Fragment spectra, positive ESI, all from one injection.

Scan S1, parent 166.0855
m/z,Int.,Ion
43.055,217,C3H7+
55.019,74,
59.073,221,
76.994,37,
79.055,77,C6H7+ (loss of C3H5NO2)
82.053,82,
84.080,104,C5H10N+ (loss of C4H2O2)
91.052,115,
93.057,139,
95.059,113,
103.052,75,
109.063,42,
110.096,43,C7H12N+ (loss of C2O2)
119.073,178,
120.082,1000,C8H10N+ (loss of CH2O2)
120.123,37,
120.954,121,
121.065,184,C8H9O+ (loss of CH3NO)
123.086,190,
133.054,151,
133.911,86,
136.073,53,
149.104,92,
151.093,88,
Result: Ion C9H12NO2+, likely [M+H]+ of C9H11NO2; structure open.

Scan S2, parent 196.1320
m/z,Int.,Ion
55.018,57,C3H3O+
55.935,27,
57.046,104,
72.935,39,
79.054,73,C6H7+
96.939,45,
106.954,57,
109.097,81,
110.072,81,
111.080,80,C7H11O+ (loss of C4H7NO)
124.007,36,
124.965,42,
135.042,56,
135.921,31,
138.066,168,
139.070,103,
140.068,40,
142.984,35,
150.091,123,C9H12NO+ (loss of C2H6O)
154.972,122,
162.092,93,C10H12NO+ (loss of CH6O)
178.064,167,
178.122,1000,C11H16NO+ (loss of H2O)
196.131,450,C11H18NO2+ (precursor)
Result: The ion is C11H18NO2+.

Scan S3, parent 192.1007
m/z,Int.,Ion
41.039,181,C3H5+
55.054,130,C4H7+
58.065,243,C3H8N+
72.936,442,
91.054,316,C7H7+
98.095,62,
103.053,697,C8H7+ (loss of C3H7NO2)
103.086,29,
105.070,795,C8H9+ (loss of C3H5NO2)
107.051,398,
118.920,169,
119.084,214,
120.080,415,C8H10N+ (loss of C3H4O2)
128.064,214,
128.872,81,
128.987,160,
131.046,258,
131.068,157,
131.894,133,
144.081,85,C10H10N+ (loss of CH4O2)
146.054,33,
146.095,1000,C10H12N+ (loss of CH2O2)
146.144,21,
146.920,47,
147.021,24,
147.104,325,
Result: The ion is C11H14NO2+.

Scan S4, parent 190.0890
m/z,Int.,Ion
41.040,385,C3H5+
42.035,60,C2H4N+
44.050,136,C2H6N+
46.996,104,CH3S+
55.054,248,C4H7+
56.965,161,
58.995,1000,C2H3S+
67.055,170,C5H7+
72.936,84,
73.010,30,
86.096,60,C5H12N+
86.987,109,
88.022,147,C3H6NS+
88.039,204,C3H6NO2+
96.080,74,C6H10N+ (loss of C2H6O2S)
101.039,174,C8H5+ (loss of H11NO2S)
104.999,39,
118.063,168,
119.072,44,
127.056,694,
127.863,108,
134.020,225,
134.060,76,
134.095,231,
146.931,89,
171.855,87,
175.086,139,
175.109,99,
Result: Ion C8H16NO2S+, likely [M+H]+ of C8H15NO2S; structure open.
Chance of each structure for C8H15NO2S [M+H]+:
- 2-butyl-1,3-thiazolidine-4-carboxylic acid, CCCCC1NC(C(=O)O)CS1 (15%)
- 6,6-dimethyl-1,4-thiazepane-3-carboxylic acid, CC1(C)CNC(C(=O)O)CSC1 (6%)
- 6,7-dimethyl-1,4-thiazepane-3-carboxylic acid, CC1CNC(C(=O)O)CSC1C (4%)
- other (75%)

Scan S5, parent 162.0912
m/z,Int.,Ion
43.018,161,C2H3O+
44.013,75,CH2NO+
44.050,146,C2H6N+
56.942,158,
58.066,91,C3H8N+
60.081,252,
65.036,91,
72.081,203,
82.014,117,
88.980,106,
91.054,1000,C7H7+ (loss of C3H5NO)
93.058,157,
94.074,109,
100.111,131,
102.954,44,
103.038,164,
105.068,94,
106.063,53,
107.051,127,
116.015,78,
116.061,38,
116.086,45,
117.070,746,C9H9+ (loss of CH3NO)
118.123,65,
118.920,47,
144.074,94,
145.064,66,C10H9O+ (loss of NH3)
146.078,74,
Result: Ion C10H12NO+, likely [M+H]+ of C10H11NO; structure open.

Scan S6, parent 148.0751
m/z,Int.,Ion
45.034,100,C2H5O+
58.064,43,
59.073,65,
59.932,114,
60.082,99,
60.988,45,
62.935,65,
65.038,36,
71.048,33,
71.074,40,
77.038,90,C6H5+ (loss of C3H5NO)
88.022,60,
89.039,54,C7H5+ (loss of C2H5NO)
90.042,59,
92.057,76,
93.071,42,C7H9+ (loss of C2HNO)
103.054,122,C8H7+ (loss of CH3NO)
105.055,40,
106.997,46,
107.049,55,C7H7O+ (loss of C2H3N)
118.064,63,C8H8N+ (loss of CH2O)
119.986,100,
120.082,85,
121.065,84,C8H9O+ (loss of HCN)
130.066,64,C9H8N+ (loss of H2O)
131.085,39,
133.052,1000,
148.076,247,C9H10NO+ (precursor)
Result: Ion C9H10NO+, likely [M+H]+ of C9H9NO; structure open.

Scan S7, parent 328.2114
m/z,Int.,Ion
43.018,164,C2H3O+
60.082,107,C3H10N+
84.081,153,C5H10N+
85.028,1000,C4H5O2+
86.098,59,
91.055,116,
98.984,100,
100.955,97,
110.070,155,
121.101,92,C9H13+
122.071,73,
139.105,63,
144.103,130,
149.094,81,
152.070,72,C8H10NO2+
163.006,71,
167.105,222,
207.011,110,
208.003,92,
210.984,69,
226.967,60,
228.970,59,
251.127,186,C14H19O4+ (loss of C3H11NO)
252.131,57,
254.866,103,
255.014,63,
282.095,56,
328.210,656,C17H30NO5+ (precursor)
Result: acylcarnitine; CAR 10:2;O; C17H29NO5; [M+H]+. The places of the oxygens and of any double bond are not determined.

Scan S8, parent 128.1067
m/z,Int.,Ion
41.039,170,C3H5+ (loss of C4H9NO)
43.018,123,C2H3O+ (loss of C5H11N)
51.941,47,
54.937,61,
54.947,65,
55.019,52,C3H3O+ (loss of C4H11N)
55.054,355,C4H7+ (loss of C3H7NO)
55.935,149,
55.945,87,
56.964,75,
57.059,49,
57.936,245,
58.942,75,
59.932,81,
60.045,97,C2H6NO+ (loss of C5H8)
67.935,77,
69.072,241,
71.930,243,
72.081,67,C4H10N+ (loss of C3H4O)
77.038,51,
82.065,107,C5H8N+ (loss of C2H6O)
86.096,1000,C5H12N+ (loss of C2H2O)
95.974,95,
96.937,69,
98.961,77,
100.076,68,C5H10NO+ (loss of C2H4)
102.034,90,
128.106,338,C7H14NO+ (precursor)
Result: The ion is C7H14NO+.
Chance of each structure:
- 2-Aminoheptanoic acid, CCCCCC(N)C(=O)O as [M+H-H2O]+ (6%)
- 1-acetylpiperidine, CC(=O)N1CCCCC1 as [M+H]+ (4%)
- 2-butan-2-ylazetidin-3-one, CCC(C)C1NCC1=O as [M+H]+ (3%)
- other (87%)

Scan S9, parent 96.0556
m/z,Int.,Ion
41.039,130,C3H5+ (loss of CHN3)
42.035,1000,C2H4N+ (loss of C2H2N2)
42.058,33,
54.034,63,C3H4N+ (loss of CH2N2)
54.946,78,
55.055,136,
56.049,104,C3H6N+ (loss of CN2)
66.042,69,
67.030,57,C3H3N2+ (loss of CH3N)
67.054,43,
68.037,64,
69.046,207,C3H5N2+ (loss of HCN)
77.039,63,
78.033,75,
79.028,67,C4H3N2+ (loss of NH3)
96.056,124,C4H6N3+ (precursor)
Result: Ion C4H6N3+, likely [M+H]+ of C4H5N3; structure open.
Chance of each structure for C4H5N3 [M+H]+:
- 2-aminopyrimidine, Nc1ncccn1 (6%)
- pyrimidin-5-amine, Nc1cncnc1 (4%)
- other (90%)

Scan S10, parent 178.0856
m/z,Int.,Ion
58.066,253,C3H8N+
59.072,287,
64.997,188,
65.038,320,C5H5+
68.049,77,C4H6N+
69.034,1000,C4H5O+
69.057,376,
72.938,117,
79.055,245,C6H7+ (loss of C4H5NO2)
81.031,208,
81.068,89,
82.065,794,C5H8N+ (loss of C5H4O2)
86.060,595,C4H8NO+ (loss of C6H4O)
90.968,164,
91.054,450,C7H7+ (loss of C3H5NO2)
93.034,644,C6H5O+ (loss of C4H7NO)
94.028,297,C5H4NO+ (loss of C5H8O)
94.065,217,C6H8N+ (loss of C4H4O2)
95.049,158,C6H7O+ (loss of C4H5NO)
105.070,141,C8H9+ (loss of C2H3NO2)
107.085,506,C8H11+ (loss of C2HNO2)
122.008,174,
122.097,142,C8H12N+ (loss of C2O2)
123.033,138,
132.078,161,
143.082,337,
150.090,553,C9H12NO+ (loss of CO)
178.086,540,C10H12NO2+ (precursor)
Result: The ion is C10H12NO2+.

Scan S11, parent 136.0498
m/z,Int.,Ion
40.017,106,C2H2N+ (loss of C4H4N2O)
42.034,763,C2H4N+ (loss of C4H2N2O)
53.039,106,C4H5+ (loss of C2HN3O)
54.034,1000,C3H4N+ (loss of C3H2N2O)
56.051,163,
64.031,354,
64.058,21,
66.022,171,
66.031,294,
66.077,39,
68.013,205,C3H2NO+ (loss of C3H4N2)
68.035,179,
78.042,164,
79.943,169,
81.006,75,
81.045,882,C4H5N2+ (loss of C2HNO)
91.054,886,
93.054,123,
94.063,320,
94.897,135,
107.047,165,
107.061,118,
107.086,86,
108.055,591,C5H6N3+ (loss of CO)
108.080,475,
109.043,131,
119.047,31,
Result: Ion C6H6N3O+, likely [M+H]+ of C6H5N3O; structure open.

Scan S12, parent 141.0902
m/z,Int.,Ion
41.040,217,C3H5+
43.019,1000,C2H3O+ (loss of C6H10O)
43.054,117,C3H7+ (loss of C5H6O2)
51.023,85,C4H3+ (loss of C4H10O2)
53.040,43,C4H5+ (loss of C4H8O2)
55.053,158,C4H7+ (loss of C4H6O2)
55.946,155,
56.943,248,
57.071,130,
65.039,105,C5H5+ (loss of C3H8O2)
67.054,98,C5H7+ (loss of C3H6O2)
67.935,321,
70.066,34,
77.039,65,C6H5+ (loss of C2H8O2)
79.055,33,
81.031,48,
83.047,30,
84.079,81,
95.047,40,
95.060,39,
95.087,146,C7H11+ (loss of CH2O2)
98.962,63,
99.936,59,
100.932,97,
108.962,172,
113.057,72,
122.954,46,
126.033,70,
Result: The ion is C8H13O2+.

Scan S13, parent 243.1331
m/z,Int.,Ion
41.039,25,
55.018,30,
60.987,48,
69.070,275,C5H9+
82.070,31,
83.061,179,C4H7N2+
84.045,663,C4H6NO+
84.081,81,C5H10N+
85.028,39,
86.096,23,
95.060,38,
97.063,43,
101.070,53,C4H9N2O+
101.984,28,
102.054,30,
114.090,49,C6H12NO+
129.066,47,C5H9N2O2+
130.050,1000,C5H8NO3+
132.104,27,
137.093,25,
139.083,27,
147.076,37,
152.105,25,
167.041,31,
225.004,32,
Result: Ion C11H19N2O4+, likely [M+H]+ of C11H18N2O4; structure open.
Chance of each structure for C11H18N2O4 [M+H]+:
- C=CCCCC(=O)NC(CCC(N)=O)C(=O)O (in silico) (11%)
- other (89%)

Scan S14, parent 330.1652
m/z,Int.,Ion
58.066,37,
60.045,295,C2H6NO+
70.063,31,
84.044,258,C4H6NO+
86.059,45,C4H8NO+
86.097,1000,C5H12N+
88.040,79,C3H6NO2+
88.978,39,
102.054,71,C4H8NO2+
106.049,721,C3H8NO3+
110.072,37,
123.116,36,
129.066,52,C5H9N2O2+
141.029,49,C5H5N2O3+
141.066,51,C6H9N2O2+
142.068,47,
149.095,68,C10H13O+
156.077,44,C6H10N3O2+
163.054,33,
185.027,119,
187.107,41,C8H15N2O3+
197.128,386,C10H17N2O2+
201.121,58,
221.077,61,C7H13N2O6+
252.782,33,
274.991,40,
312.068,41,
312.153,36,
Result: The ion is C14H24N3O6+. Class: Carboxylic acids and derivatives.
Chance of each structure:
- Glu-Leu-Ser, CC(C)CC(NC(=O)C(N)CCC(=O)O)C(=O)NC(CO)C(=O)O as [M+H-H2O]+ (12%)
- CC(C)CC(NC(=O)C1CCC(=O)N1)C(=O)NC(CO)C(=O)O as [M+H]+ (in silico) (7%)
- Glu-Ile-Ser, CCC(C)C(NC(=O)C(N)CCC(=O)O)C(=O)NC(CO)C(=O)O as [M+H-H2O]+ (4%)
- other (77%)

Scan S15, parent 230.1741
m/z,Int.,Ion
40.971,79,
43.054,126,C3H7+
60.080,97,C3H10N+
70.066,550,C4H8N+
71.085,68,C5H11+
84.081,108,C5H10N+
86.096,709,C5H12N+
94.959,94,
97.956,151,
98.960,108,
102.949,97,
107.086,91,C8H11+
108.995,96,
109.064,64,C7H9O+
115.963,76,
116.072,107,
126.128,1000,C8H16N+
127.033,129,
139.995,63,
140.870,53,
151.096,230,
153.996,61,
154.999,59,
156.889,136,
172.133,989,C9H18NO2+ (loss of C3H6O)
202.097,88,
212.946,110,
213.102,146,
Result: Ion C12H24NO3+, likely [M+H]+ of C12H23NO3; structure open.

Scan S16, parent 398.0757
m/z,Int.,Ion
70.065,22,
84.080,27,
105.032,40,
110.070,35,
115.087,40,
116.068,27,
144.009,21,
158.091,179,C6H12N3O2+
174.022,472,C6H8NO3S+
175.025,185,
175.117,65,
181.071,26,
182.072,28,
197.127,63,
218.011,1000,C7H8NO5S+
219.017,441,
220.018,31,
225.120,33,
242.150,29,
295.096,22,
310.093,61,
311.205,21,
339.202,25,
354.088,61,C16H17N3NaO3S+ (loss of CO2)
370.057,29,
384.091,21,
385.192,21,
398.074,57,C17H17N3NaO5S+ (precursor)
Result: C17H17N3O5S, seen as [M+Na]+; assigned to COc1ccc2nc(S(=O)Cc3ncc(C(=O)O)c(OC)c3C)[nH]c2c1.

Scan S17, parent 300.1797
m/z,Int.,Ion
43.017,181,C2H3O+
60.081,238,C3H10N+
72.081,170,C4H10N+
83.010,150,
85.029,650,C4H5O2+
86.034,156,
97.064,1000,C6H9O+
108.088,365,
114.088,108,
135.082,123,
138.968,198,
139.123,327,
141.913,105,
156.044,201,C10H6NO+
165.050,193,
178.977,395,
179.051,249,
180.903,226,
181.865,223,
212.943,312,
213.867,210,
240.883,375,
254.002,183,
254.075,341,
255.226,228,
257.126,119,
282.102,105,
300.178,596,C15H26NO5+ (precursor)
Result: CAR 8:2;O, C15H25NO5, [M+H]+; acylcarnitine by its class-specific fragments.

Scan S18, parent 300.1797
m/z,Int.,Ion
55.018,64,C3H3O+
60.082,470,C3H10N+
69.070,578,C5H9+
85.029,982,C4H5O2+
86.096,58,C5H12N+
93.069,239,C7H9+
94.074,85,
97.065,1000,C6H9O+
111.081,55,C7H11O+
116.962,68,
120.044,100,C7H6NO+
121.064,71,C8H9O+
123.040,64,
138.039,116,C3H8NO5+
139.073,126,
145.051,66,
149.968,76,
152.987,72,
190.069,108,C7H12NO5+
219.009,59,
222.228,72,
223.094,162,C12H15O4+ (loss of C3H11NO)
223.902,57,
226.146,66,
227.117,63,
232.115,291,
240.877,76,
300.178,381,C15H26NO5+ (precursor)
Result: Level 3: CAR 8:2;O | C15H25NO5 | [M+H]+. The places of the oxygens and of any double bond are not determined.

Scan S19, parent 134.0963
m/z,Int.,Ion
42.034,283,C2H4N+ (loss of C7H8)
45.033,47,
55.054,150,C4H7+ (loss of C5H5N)
64.978,157,
67.054,135,C5H7+ (loss of C4H5N)
69.057,119,
77.039,1000,C6H5+ (loss of C3H7N)
77.967,73,
79.053,145,C6H7+ (loss of C3H5N)
80.049,668,C5H6N+ (loss of C4H6)
86.095,287,
88.020,221,
91.054,262,C7H7+ (loss of C2H5N)
92.900,345,
93.058,351,
102.029,43,
102.091,251,
105.033,131,
105.045,145,
105.070,390,C8H9+ (loss of CH3N)
106.065,350,C7H8N+ (loss of C2H4)
117.056,227,
118.052,130,
119.071,110,
134.097,425,C9H12N+ (precursor)
Result: The ion is C9H12N+.
Chance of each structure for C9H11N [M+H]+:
- 4-azatricyclo[5.2.1.02,6]deca-2,5-diene, c1[nH]cc2c1C1CCC2C1 (8%)
- 1,2,3,4-Tetrahydroquinoline, c1ccc2c(c1)CCCN2 (3%)
- other (89%)

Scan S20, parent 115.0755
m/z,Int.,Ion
41.039,1000,C3H5+ (loss of C3H6O2)
42.042,66,
43.018,104,C2H3O+ (loss of C4H8O)
44.013,72,
44.050,104,
45.034,266,C2H5O+ (loss of C4H6O)
54.957,21,
55.018,710,C3H3O+ (loss of C3H8O)
55.054,255,C4H7+ (loss of C2H4O2)
55.935,221,
56.941,122,
57.934,176,
63.022,37,
65.941,76,
67.053,56,C5H7+ (loss of CH4O2)
69.070,459,C5H9+ (loss of CH2O2)
69.935,228,
70.942,604,
72.937,398,
73.010,49,
73.028,74,C3H5O2+ (loss of C3H6)
73.065,139,C4H9O+ (loss of C2H2O)
73.931,210,
80.059,100,
82.943,120,
84.080,61,
86.936,63,
97.934,122,
Result: Ion C6H11O2+, likely [M+H]+ of C6H10O2; structure open.
Chance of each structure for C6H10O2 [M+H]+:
- Gamma-Caprolactone, CCC1CCC(=O)O1 (6%)
- 5-Hexanolide, CC1CCCC(=O)O1 (6%)
- Caprolactone, O=C1CCCCCO1 (6%)
- other (82%)

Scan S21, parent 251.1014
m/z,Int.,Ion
41.038,92,C3H5+
43.019,236,C2H3O+
45.034,1000,C2H5O+
58.960,116,
59.049,116,C3H7O+
70.029,297,C3H4NO+
86.058,104,
87.043,155,C4H7O2+
88.039,910,C3H6NO2+
89.059,163,C4H9O2+
94.065,338,C6H8N+
95.086,113,C7H11+
98.023,77,C4H4NO2+
98.985,91,
99.007,97,C4H3O3+
104.048,148,C7H6N+
116.031,71,
118.967,68,
120.045,436,C7H6NO+
120.079,93,C8H10N+
130.051,69,
139.979,82,
140.033,76,
146.061,758,C9H8NO+
163.985,76,
174.053,256,C10H8NO2+ (loss of C2H7NO2)
191.079,74,
192.066,71,C10H10NO3+ (loss of C2H5NO)
Result: Ion C12H15N2O4+, likely [M+H]+ of C12H14N2O4; structure open.
Chance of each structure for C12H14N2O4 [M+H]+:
- 2-acetamido-4-anilino-4-oxobutanoic acid, CC(=O)NC(CC(=O)Nc1ccccc1)C(=O)O (8%)
- 2-acetamido-4-(2-aminophenyl)-4-oxobutanoic acid, CC(=O)NC(CC(=O)c1ccccc1N)C(=O)O (7%)
- 3-acetamido-4-anilino-4-oxobutanoic acid, CC(=O)NC(CC(=O)O)C(=O)Nc1ccccc1 (4%)
- other (81%)

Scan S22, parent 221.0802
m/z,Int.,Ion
41.039,24,
43.018,97,C2H3O+
57.035,149,
84.081,59,
84.983,52,
85.029,1000,C4H5O2+
85.081,30,
91.053,111,
98.931,34,
133.103,48,
134.042,31,
144.038,32,
155.012,32,
157.071,68,
175.048,48,
176.083,31,
203.123,34,
Result: The ion is C12H13O4+.

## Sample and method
Sample origin: Homo sapiens
Acquired on: 6545 Q-TOF LC/MS
Study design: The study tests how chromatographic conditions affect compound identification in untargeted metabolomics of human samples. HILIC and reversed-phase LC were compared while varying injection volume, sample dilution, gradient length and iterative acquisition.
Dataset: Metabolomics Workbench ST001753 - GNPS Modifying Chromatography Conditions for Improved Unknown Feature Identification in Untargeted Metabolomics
Tags: GNPS
